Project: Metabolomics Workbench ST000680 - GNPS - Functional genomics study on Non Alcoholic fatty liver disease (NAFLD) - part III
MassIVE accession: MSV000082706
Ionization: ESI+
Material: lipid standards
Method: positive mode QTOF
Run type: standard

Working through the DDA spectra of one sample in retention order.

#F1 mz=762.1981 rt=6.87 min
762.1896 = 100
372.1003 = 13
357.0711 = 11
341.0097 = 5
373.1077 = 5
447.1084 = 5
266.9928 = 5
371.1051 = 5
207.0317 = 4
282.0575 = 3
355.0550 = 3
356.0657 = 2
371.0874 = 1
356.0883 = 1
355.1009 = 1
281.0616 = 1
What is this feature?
No confident match or formula.

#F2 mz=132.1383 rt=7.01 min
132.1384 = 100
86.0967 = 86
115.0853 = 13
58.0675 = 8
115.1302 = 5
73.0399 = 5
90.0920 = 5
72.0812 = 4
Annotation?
C7H18NO+; most likely C7H17NO as [M+H]+. No structure assigned. Class: Organonitrogen compounds. Estimated probability 0.91.
Peak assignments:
72.0812 C4H10N+ (loss of C3H8O)
86.0967 C5H12N+ (loss of C2H6O)
90.0920 C4H12NO+ (loss of C3H6)
132.1384 C7H18NO+ precursor

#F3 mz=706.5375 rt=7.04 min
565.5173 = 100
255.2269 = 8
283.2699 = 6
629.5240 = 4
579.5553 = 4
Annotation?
Lipid: PE 33:0 (C38H76NO8P, [M+H]+).
Peak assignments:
565.5173 C36H69O4+
629.5240 C37H74O5P+ (loss of CH3NO3)

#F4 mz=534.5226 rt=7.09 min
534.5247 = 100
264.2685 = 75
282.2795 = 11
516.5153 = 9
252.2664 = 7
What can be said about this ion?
Composition C35H68NO2+; not identified further. Class: Sphingolipids. Estimated probability 1.00.
Peak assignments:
252.2664 C17H34N+
264.2685 C18H34N+
282.2795 C18H36NO+
516.5153 C35H66NO+ (loss of H2O)
534.5247 C35H68NO2+ precursor

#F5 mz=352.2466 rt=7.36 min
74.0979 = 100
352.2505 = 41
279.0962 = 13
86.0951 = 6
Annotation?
Composition C20H34NO4+; not identified further. Estimated probability 0.97.
Peak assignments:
74.0979 C4H12N+
86.0951 C5H12N+
352.2505 C20H34NO4+ precursor

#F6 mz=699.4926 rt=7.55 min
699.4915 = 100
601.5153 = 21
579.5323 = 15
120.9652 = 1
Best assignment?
C37H73NaO8P+; most likely C37H73O8P as [M+Na]+. No structure assigned. Class: Glycerophospholipids. Estimated probability 0.99.
Peak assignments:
579.5323 C35H72NaO4+
601.5153 C37H70NaO4+ (loss of H3PO4)
699.4915 C37H73NaO8P+ precursor

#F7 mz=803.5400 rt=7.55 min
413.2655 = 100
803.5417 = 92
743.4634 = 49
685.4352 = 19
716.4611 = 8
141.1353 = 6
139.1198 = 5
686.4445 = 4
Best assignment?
Composition C48H76NaO8+; not identified further. Estimated probability 0.97.
Peak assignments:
685.4352 C42H62NaO6+
803.5417 C48H76NaO8+ precursor

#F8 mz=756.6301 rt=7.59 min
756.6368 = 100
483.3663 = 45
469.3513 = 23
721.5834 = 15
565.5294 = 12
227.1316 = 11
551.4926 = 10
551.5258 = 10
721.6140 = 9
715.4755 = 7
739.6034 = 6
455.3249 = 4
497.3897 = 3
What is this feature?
Composition C44H86NO8+; not identified further. Class: Glycerolipids. Estimated probability 0.99.
Peak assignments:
469.3513 C27H49O6+
483.3663 C28H51O6+
739.6034 C44H83O8+ (loss of NH3)
756.6368 C44H86NO8+ precursor

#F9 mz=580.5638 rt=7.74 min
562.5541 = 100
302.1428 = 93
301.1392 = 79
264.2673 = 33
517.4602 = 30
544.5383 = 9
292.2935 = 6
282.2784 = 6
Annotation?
ceramide; Cer 18:1;O2/19:0; C37H73NO3; [M+H]+. Double-bond positions are not determined.
Peak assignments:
264.2673 C18H34N+
282.2784 C18H36NO+
544.5383 C37H70NO+ (loss of 2 H2O)
562.5541 C37H72NO2+ (loss of H2O)

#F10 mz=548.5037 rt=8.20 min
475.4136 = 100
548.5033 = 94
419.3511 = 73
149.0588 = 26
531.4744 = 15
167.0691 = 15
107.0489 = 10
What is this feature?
Composition C35H66NO3+; not identified further. Class: Fatty Acyls. Estimated probability 1.00.
Peak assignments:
107.0489 C7H7O+
149.0588 C9H9O2+
167.0691 C9H11O3+
419.3511 C27H47O3+
475.4136 C31H55O3+ (loss of C4H11N)
531.4744 C35H63O3+ (loss of NH3)
548.5033 C35H66NO3+ precursor

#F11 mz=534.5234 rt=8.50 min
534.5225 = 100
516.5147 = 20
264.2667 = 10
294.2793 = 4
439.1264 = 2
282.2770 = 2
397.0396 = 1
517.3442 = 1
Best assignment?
Head-group and chain ions give ceramide: Cer 18:1;O2/17:0, C35H69NO3, [M+H-H2O]+.
Peak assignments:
264.2667 C18H34N+
282.2770 C18H36NO+
294.2793 C19H36NO+
516.5147 C35H66NO+ (loss of H2O)
534.5225 C35H68NO2+ precursor

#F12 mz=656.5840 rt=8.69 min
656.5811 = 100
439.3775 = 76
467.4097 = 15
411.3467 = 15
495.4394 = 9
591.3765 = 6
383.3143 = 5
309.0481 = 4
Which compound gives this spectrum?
Lipid: TG 36:0 (C39H74O6, [M+NH4]+). Only the total of carbons and double bonds is known.
Peak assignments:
383.3143 C23H43O4+
411.3467 C25H47O4+
439.3775 C27H51O4+
467.4097 C29H55O4+
495.4394 C31H59O4+
656.5811 C39H78NO6+ precursor

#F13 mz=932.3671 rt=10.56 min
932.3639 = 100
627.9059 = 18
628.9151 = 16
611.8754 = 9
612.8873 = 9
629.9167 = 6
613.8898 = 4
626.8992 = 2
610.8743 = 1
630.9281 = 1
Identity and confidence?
Unassigned.

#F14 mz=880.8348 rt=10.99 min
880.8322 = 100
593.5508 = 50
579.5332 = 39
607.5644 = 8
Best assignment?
C55H110NO6+; most likely C55H106O6 as [M+NH4]+. No structure assigned. Class: Glycerolipids. Estimated probability 1.00.
Peak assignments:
579.5332 C37H71O4+
593.5508 C38H73O4+
607.5644 C39H75O4+
880.8322 C55H110NO6+ precursor

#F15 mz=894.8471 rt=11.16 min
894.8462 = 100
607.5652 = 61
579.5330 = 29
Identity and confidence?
C56H112NO6+; most likely C56H108O6 as [M+NH4]+. No structure assigned. Class: Glycerolipids. Estimated probability 1.00.
Peak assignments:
579.5330 C37H71O4+
607.5652 C39H75O4+
894.8462 C56H112NO6+ precursor

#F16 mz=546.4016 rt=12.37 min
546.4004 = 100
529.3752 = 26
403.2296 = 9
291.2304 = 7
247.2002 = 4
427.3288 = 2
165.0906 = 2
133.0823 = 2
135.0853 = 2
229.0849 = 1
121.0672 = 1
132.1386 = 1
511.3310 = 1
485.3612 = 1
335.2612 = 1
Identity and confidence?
C29H56NO8+; most likely C29H52O8 as [M+NH4]+. No structure assigned. Class: Benzene and substituted derivatives. Estimated probability 0.96.
Peak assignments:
165.0906 C10H13O2+
229.0849 C14H13O3+
291.2304 C19H31O2+
403.2296 C20H35O8+
529.3752 C29H53O8+ (loss of NH3)
546.4004 C29H56NO8+ precursor
Ranked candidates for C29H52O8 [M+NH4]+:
CCCCCCC(C)(C)c1ccc(OCCOCCOCCOCCOCCOCCOCCO)cc1, p=17%
CCCCCCCCCc1ccc(OCCOCCOCCOCCOCCOCCOCCO)cc1, p=15%
CCC(C)CCC(CC)c1ccc(OCCOCCOCCOCCOCCOCCOCCO)cc1, p=5%
CC(C)CCCCCCc1ccc(OCCOCCOCCOCCOCCOCCOCCO)cc1, p=4%
not listed, p=59%
